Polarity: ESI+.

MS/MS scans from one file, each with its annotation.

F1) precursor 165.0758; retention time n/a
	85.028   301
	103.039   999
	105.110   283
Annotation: C6H13O5+; most likely C6H12O5 as [M+H]+. No structure assigned. Estimated probability 0.94.
Peaks: 103.039 C4H7O3+ (C2H6O2 lost); 85.028 C4H5O2+ (C2H8O3 lost)
Structure candidates for C6H12O5 [M+H]+, most likely first: 0.12 Rhamnose, CC(O)C(O)C(O)C(O)C=O; 0.05 2-hydroxyethyl 3,4-dihydroxybutanoate, O=C(CC(O)CO)OCCO (in silico); 0.83 not listed

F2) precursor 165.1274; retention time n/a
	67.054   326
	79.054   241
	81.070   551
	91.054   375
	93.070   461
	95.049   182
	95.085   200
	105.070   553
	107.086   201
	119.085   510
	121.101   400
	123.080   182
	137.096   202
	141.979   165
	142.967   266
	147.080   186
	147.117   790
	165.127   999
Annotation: Ion formula C11H17O+; adduct and structure open. Class: Organooxygen compounds. Estimated probability 1.00.
Peaks: 165.127 C11H17O+ precursor; 147.117 C11H15+ (H2O lost); 137.096 C9H13O+ (C2H4 lost); 123.080 C8H11O+ (C3H6 lost); 121.101 C9H13+ (C2H4O lost); 119.085 C9H11+ (C2H6O lost); 107.086 C8H11+ (C3H6O lost); 105.070 C8H9+ (C3H8O lost); 95.085 C7H11+ (C4H6O lost); 95.049 C6H7O+ (C5H10 lost); 93.070 C7H9+ (C4H8O lost); 91.054 C7H7+ (C4H10O lost); 81.070 C6H9+ (C5H8O lost); 79.054 C6H7+ (C5H10O lost); 67.054 C5H7+ (C6H10O lost)

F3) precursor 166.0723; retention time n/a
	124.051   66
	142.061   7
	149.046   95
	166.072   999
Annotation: C6H8N5O+; most likely C6H7N5O as [M+H]+. No structure assigned. Estimated probability 0.98.
Peaks: 166.072 C6H8N5O+ precursor; 149.046 C6H5N4O+ (NH3 lost); 124.051 C5H6N3O+ (CH2N2 lost)
Structure candidates for C6H7N5O [M+H]+, most likely first: 0.47 7-MeG, Cn1cnc2nc(N)nc(O)c21; 0.10 9-Methylguanine, Cn1cnc2c(O)nc(N)nc21; 0.05 1-Methylguanine, Cn1c(N)nc2nc[nH]c2c1=O; 0.38 not listed

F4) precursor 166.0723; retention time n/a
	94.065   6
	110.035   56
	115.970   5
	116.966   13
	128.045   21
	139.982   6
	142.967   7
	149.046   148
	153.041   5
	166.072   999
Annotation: C6H8N5O+; most likely C6H7N5O as [M+H]+. No structure assigned. Class: Imidazopyrimidines. Estimated probability 0.96.
Peaks: 166.072 C6H8N5O+ precursor; 149.046 C6H5N4O+ (NH3 lost); 110.035 C4H4N3O+ (C2H4N2 lost)
Structure candidates for C6H7N5O [M+H]+, most likely first: 0.37 2-(methylamino)-1,7-dihydropurin-6-one, CNc1nc2nc[nH]c2c(=O)[nH]1; 0.05 1-Methylguanine, Cn1c(N)nc2nc[nH]c2c1=O; 0.58 not listed

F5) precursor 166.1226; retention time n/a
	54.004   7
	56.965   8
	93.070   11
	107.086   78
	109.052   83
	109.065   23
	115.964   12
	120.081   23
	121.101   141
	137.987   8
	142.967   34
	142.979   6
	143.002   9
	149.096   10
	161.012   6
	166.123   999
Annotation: Ion formula C10H16NO+; adduct and structure open. Estimated probability 1.00.
Peaks: 166.123 C10H16NO+ precursor; 149.096 C10H13O+ (NH3 lost); 121.101 C9H13+ (CH3NO lost); 120.081 C8H10N+ (C2H6O lost); 109.065 C7H9O+ (C3H7N lost); 109.052 C6H7NO+•; 107.086 C8H11+ (C2H5NO lost); 93.070 C7H9+ (C3H7NO lost)

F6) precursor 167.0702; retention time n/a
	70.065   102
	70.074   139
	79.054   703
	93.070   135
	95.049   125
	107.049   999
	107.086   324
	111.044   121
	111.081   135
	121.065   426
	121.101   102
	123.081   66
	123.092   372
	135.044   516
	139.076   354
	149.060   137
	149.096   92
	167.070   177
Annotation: Formula only (level 4): ion C9H11O3+; adduct uncertain.
Peaks: 167.070 C9H11O3+ precursor; 149.060 C9H9O2+ (H2O lost); 139.076 C8H11O2+ (CO lost); 135.044 C8H7O2+ (CH4O lost); 123.081 C8H11O+ (CO2 lost); 121.065 C8H9O+ (CH2O2 lost); 111.081 C7H11O+ (C2O2 lost); 111.044 C6H7O2+ (C3H4O lost); 107.049 C7H7O+ (C2H4O2 lost); 95.049 C6H7O+ (C3H4O2 lost); 93.070 C7H9+ (C2H2O3 lost); 79.054 C6H7+ (C3H4O3 lost)

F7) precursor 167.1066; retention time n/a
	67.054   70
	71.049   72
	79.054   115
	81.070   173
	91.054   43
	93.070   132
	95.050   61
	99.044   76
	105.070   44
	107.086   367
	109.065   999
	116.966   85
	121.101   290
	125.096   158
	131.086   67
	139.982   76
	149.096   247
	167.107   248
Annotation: Ion formula C10H15O2+; adduct and structure open. Estimated probability 1.00.
Peaks: 167.107 C10H15O2+ precursor; 149.096 C10H13O+ (H2O lost); 131.086 C10H11+ (2 H2O lost); 125.096 C8H13O+ (C2H2O lost); 121.101 C9H13+ (CH2O2 lost); 109.065 C7H9O+ (C3H6O lost); 107.086 C8H11+ (C2H4O2 lost); 105.070 C8H9+ (C2H6O2 lost); 99.044 C5H7O2+ (C5H8 lost); 95.050 C6H7O+ (C4H8O lost); 93.070 C7H9+ (C3H6O2 lost); 91.054 C7H7+ (C3H8O2 lost); 81.070 C6H9+ (C4H6O2 lost); 79.054 C6H7+ (C4H8O2 lost); 71.049 C4H7O+ (C6H8O lost); 67.054 C5H7+

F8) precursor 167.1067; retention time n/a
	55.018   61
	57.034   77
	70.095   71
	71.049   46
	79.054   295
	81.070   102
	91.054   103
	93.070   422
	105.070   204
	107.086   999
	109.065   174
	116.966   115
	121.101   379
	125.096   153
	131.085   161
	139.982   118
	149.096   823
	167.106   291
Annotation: Ion formula C10H15O2+; adduct and structure open. Estimated probability 1.00.
Peaks: 167.106 C10H15O2+ precursor; 149.096 C10H13O+ (H2O lost); 131.085 C10H11+ (2 H2O lost); 125.096 C8H13O+ (C2H2O lost); 121.101 C9H13+ (CH2O2 lost); 109.065 C7H9O+ (C3H6O lost); 107.086 C8H11+ (C2H4O2 lost); 105.070 C8H9+ (C2H6O2 lost); 93.070 C7H9+ (C3H6O2 lost); 91.054 C7H7+ (C3H8O2 lost); 81.070 C6H9+ (C4H6O2 lost); 79.054 C6H7+ (C4H8O2 lost); 71.049 C4H7O+ (C6H8O lost); 57.034 C3H5O+; 55.018 C3H3O+

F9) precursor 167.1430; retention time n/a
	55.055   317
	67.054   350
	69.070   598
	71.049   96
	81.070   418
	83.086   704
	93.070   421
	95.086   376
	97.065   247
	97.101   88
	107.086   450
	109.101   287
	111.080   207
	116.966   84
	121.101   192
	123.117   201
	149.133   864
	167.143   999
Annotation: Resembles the [M+H-2H2O]+ spectrum of 12-Hydroxy lauric acid (O=C(O)CCCCCCCCCCCO, m/z 181.1587); the precursor differs by -CH2. Ion formula C11H19O+. The formula is firmer than the structure.
Peaks: 167.143 C11H19O+ precursor; 149.133 C11H17+ (H2O lost); 123.117 C9H15+ (C2H4O lost); 121.101 C9H13+ (C2H6O lost); 111.080 C7H11O+ (C4H8 lost); 109.101 C8H13+ (C3H6O lost); 107.086 C8H11+ (C3H8O lost); 97.101 C7H13+ (C4H6O lost); 97.065 C6H9O+ (C5H10 lost); 95.086 C7H11+ (C4H8O lost); 93.070 C7H9+ (C4H10O lost); 83.086 C6H11+ (C5H8O lost); 81.070 C6H9+ (C5H10O lost); 71.049 C4H7O+ (C7H12 lost); 69.070 C5H9+ (C6H10O lost); 67.054 C5H7+; 55.055 C4H7+

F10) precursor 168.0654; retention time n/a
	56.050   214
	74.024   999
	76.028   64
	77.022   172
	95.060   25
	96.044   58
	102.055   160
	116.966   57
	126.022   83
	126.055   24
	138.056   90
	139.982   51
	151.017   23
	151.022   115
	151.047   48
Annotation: Ion formula C8H10NO3+; adduct and structure open. Estimated probability 0.96.
Peaks: 138.056 C7H8NO2+ (CH2O lost); 102.055 C4H8NO2+ (C4H2O lost); 96.044 C5H6NO+ (C3H4O2 lost); 74.024 C2H4NO2+ (C6H6O lost); 56.050 C3H6N+

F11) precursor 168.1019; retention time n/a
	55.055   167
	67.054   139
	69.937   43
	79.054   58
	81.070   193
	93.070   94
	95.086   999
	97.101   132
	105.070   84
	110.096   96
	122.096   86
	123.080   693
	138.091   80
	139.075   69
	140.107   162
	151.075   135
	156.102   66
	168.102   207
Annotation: Ion formula C9H14NO2+; adduct and structure open. Estimated probability 0.99.
Peaks: 168.102 C9H14NO2+ precursor; 151.075 C9H11O2+ (NH3 lost); 140.107 C8H14NO+ (CO lost); 139.075 C8H11O2+ (CH3N lost); 138.091 C8H12NO+ (CH2O lost); 123.080 C8H11O+ (CH3NO lost); 122.096 C8H12N+ (CH2O2 lost); 110.096 C7H12N+ (C2H2O2 lost); 105.070 C8H9+ (CH5NO2 lost); 97.101 C7H13+ (C2HNO2 lost); 95.086 C7H11+ (C2H3NO2 lost); 93.070 C7H9+ (C2H5NO2 lost); 81.070 C6H9+ (C3H5NO2 lost); 79.054 C6H7+ (C3H7NO2 lost); 67.054 C5H7+; 55.055 C4H7+

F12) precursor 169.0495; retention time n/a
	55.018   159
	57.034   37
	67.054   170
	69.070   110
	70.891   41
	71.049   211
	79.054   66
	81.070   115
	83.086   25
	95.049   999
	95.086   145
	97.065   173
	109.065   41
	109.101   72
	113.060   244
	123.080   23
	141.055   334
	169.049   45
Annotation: Ion formula C8H9O4+; adduct and structure open. Estimated probability 1.00.
Peaks: 169.049 C8H9O4+ precursor; 141.055 C7H9O3+ (CO lost); 113.060 C6H9O2+ (C2O2 lost); 97.065 C6H9O+ (C2O3 lost); 95.049 C6H7O+ (C2H2O3 lost); 81.070 C6H9+ (C2O4 lost); 79.054 C6H7+ (C2H2O4 lost); 71.049 C4H7O+ (C4H2O3 lost); 69.070 C5H9+ (C3O4 lost); 67.054 C5H7+; 55.018 C3H3O+
Structure candidates for C8H8O4 [M+H]+, most likely first: 0.35 Norcantharidin, O=C1OC(=O)C2C3CCC(O3)C12; 0.04 8,10-dioxatricyclo[4.3.1.01,6]decane-7,9-dione, O=C1OC(=O)C23CCCCC12O3; 0.61 not listed

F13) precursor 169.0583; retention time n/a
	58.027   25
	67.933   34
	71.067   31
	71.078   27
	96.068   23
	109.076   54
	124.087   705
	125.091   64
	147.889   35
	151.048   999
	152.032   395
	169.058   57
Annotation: Best structure, with high confidence: Glutamine, NC(=O)CCC(N)C(=O)O (C5H10N2O3, [M+Na]+). Class: Carboxylic acids and derivatives. Estimated probability 0.91.
Peaks: 169.058 C5H10N2NaO3+ precursor; 152.032 C5H7NNaO3+ (NH3 lost); 151.048 C5H8N2NaO2+ (H2O lost)
Structure candidates for C5H10N2O3 [M+Na]+, most likely first: 0.91 Glutamine, NC(=O)CCC(N)C(=O)O; 0.09 not listed

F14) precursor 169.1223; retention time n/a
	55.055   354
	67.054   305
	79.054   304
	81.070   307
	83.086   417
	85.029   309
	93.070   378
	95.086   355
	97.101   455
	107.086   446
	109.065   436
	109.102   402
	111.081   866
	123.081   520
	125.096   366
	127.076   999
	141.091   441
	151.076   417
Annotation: Ion formula C10H17O2+; adduct and structure open. Estimated probability 1.00.
Peaks: 141.091 C8H13O2+ (C2H4 lost); 127.076 C7H11O2+ (C3H6 lost); 125.096 C8H13O+ (C2H4O lost); 123.081 C8H11O+ (C2H6O lost); 111.081 C7H11O+ (C3H6O lost); 109.102 C8H13+ (C2H4O2 lost); 109.065 C7H9O+ (C3H8O lost); 107.086 C8H11+ (C2H6O2 lost); 97.101 C7H13+ (C3H4O2 lost); 95.086 C7H11+ (C3H6O2 lost); 93.070 C7H9+ (C3H8O2 lost); 85.029 C4H5O2+ (C6H12 lost); 83.086 C6H11+ (C4H6O2 lost); 81.070 C6H9+ (C4H8O2 lost); 79.054 C6H7+ (C4H10O2 lost); 67.054 C5H7+; 55.055 C4H7+

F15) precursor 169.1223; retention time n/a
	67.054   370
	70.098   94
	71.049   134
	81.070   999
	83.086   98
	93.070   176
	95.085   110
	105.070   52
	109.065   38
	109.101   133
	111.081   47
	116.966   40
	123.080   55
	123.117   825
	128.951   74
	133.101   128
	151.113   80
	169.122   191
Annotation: Ion formula C10H17O2+; adduct and structure open. Estimated probability 1.00.
Peaks: 169.122 C10H17O2+ precursor; 151.113 C10H15O+ (H2O lost); 133.101 C10H13+ (2 H2O lost); 123.117 C9H15+ (CH2O2 lost); 123.080 C8H11O+ (C2H6O lost); 111.081 C7H11O+ (C3H6O lost); 109.101 C8H13+ (C2H4O2 lost); 105.070 C8H9+ (C2H8O2 lost); 95.085 C7H11+ (C3H6O2 lost); 93.070 C7H9+ (C3H8O2 lost); 83.086 C6H11+ (C4H6O2 lost); 81.070 C6H9+ (C4H8O2 lost); 71.049 C4H7O+ (C6H10O lost); 67.054 C5H7+

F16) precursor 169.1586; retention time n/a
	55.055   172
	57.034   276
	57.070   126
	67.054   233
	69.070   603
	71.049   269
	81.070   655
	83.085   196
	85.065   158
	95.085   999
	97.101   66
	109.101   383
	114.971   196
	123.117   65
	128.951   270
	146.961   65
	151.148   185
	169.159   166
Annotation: C11H21O+; most likely C11H20O as [M+H]+. No structure assigned. Estimated probability 0.83.
Peaks: 169.159 C11H21O+ precursor; 151.148 C11H19+ (H2O lost); 123.117 C9H15+ (C2H6O lost); 109.101 C8H13+ (C3H8O lost); 97.101 C7H13+ (C4H8O lost); 95.085 C7H11+ (C4H10O lost); 85.065 C5H9O+ (C6H12 lost); 83.085 C6H11+ (C5H10O lost); 81.070 C6H9+ (C5H12O lost); 71.049 C4H7O+ (C7H14 lost); 69.070 C5H9+; 67.054 C5H7+; 57.070 C4H9+; 57.034 C3H5O+; 55.055 C4H7+
Structure candidates for C11H20O [M+H]+, most likely first: 0.09 4,8-Dimethylnona-3,7-dien-2-ol, CC(C)=CCCC(C)=CC(C)O; 0.07 5,7-dimethylnon-5-en-2-one, CCC(C)C=C(C)CCC(C)=O; 0.06 6,8-dimethylnon-5-en-2-one, CC(=O)CCC=C(C)CC(C)C; 0.06 5-methyldec-5-en-2-one, CCCCC=C(C)CCC(C)=O; 0.72 not listed

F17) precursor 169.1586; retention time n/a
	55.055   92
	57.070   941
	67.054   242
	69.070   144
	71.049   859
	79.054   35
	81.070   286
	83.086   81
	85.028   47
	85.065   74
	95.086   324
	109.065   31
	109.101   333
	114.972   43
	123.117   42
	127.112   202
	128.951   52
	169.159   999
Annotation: Ion formula C11H21O+; adduct and structure open. Estimated probability 1.00.
Peaks: 169.159 C11H21O+ precursor; 127.112 C8H15O+ (C3H6 lost); 123.117 C9H15+ (C2H6O lost); 109.101 C8H13+ (C3H8O lost); 95.086 C7H11+ (C4H10O lost); 85.065 C5H9O+ (C6H12 lost); 83.086 C6H11+ (C5H10O lost); 81.070 C6H9+ (C5H12O lost); 71.049 C4H7O+ (C7H14 lost); 69.070 C5H9+; 67.054 C5H7+; 57.070 C4H9+; 55.055 C4H7+

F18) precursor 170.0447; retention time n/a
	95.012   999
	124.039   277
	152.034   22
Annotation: Best structure, with high confidence: N-(2-furoyl)glycine, O=C(O)CNC(=O)c1ccco1 (C7H7NO4, [M+H]+). Class: Carboxylic acids and derivatives. Estimated probability 0.96.
Peaks: 124.039 C6H6NO2+ (CH2O2 lost); 95.012 C5H3O2+ (C2H5NO2 lost)
Structure candidates for C7H7NO4 [M+H]+, most likely first: 0.96 N-(2-furoyl)glycine, O=C(O)CNC(=O)c1ccco1; 0.04 not listed

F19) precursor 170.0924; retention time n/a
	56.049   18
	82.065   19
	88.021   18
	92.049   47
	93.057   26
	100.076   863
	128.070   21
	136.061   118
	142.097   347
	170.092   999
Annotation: C7H12N3O2+; most likely C7H11N3O2 as [M+H]+. No structure assigned. Estimated probability 0.97.
Peaks: 170.092 C7H12N3O2+ precursor; 142.097 C6H12N3O+ (CO lost); 100.076 C5H10NO+ (C2H2N2O lost); 92.049 C6H6N+ (CH6N2O2 lost)

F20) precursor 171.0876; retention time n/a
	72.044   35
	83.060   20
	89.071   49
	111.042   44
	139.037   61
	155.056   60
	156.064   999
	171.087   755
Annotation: Ion formula C6H11N4O2+; adduct and structure open. Estimated probability 1.00.
Peaks: 171.087 C6H11N4O2+ precursor; 156.064 C5H8N4O2+•; 155.056 C5H7N4O2+ (CH4 lost); 89.071 C3H9N2O+ (C3H2N2O lost)
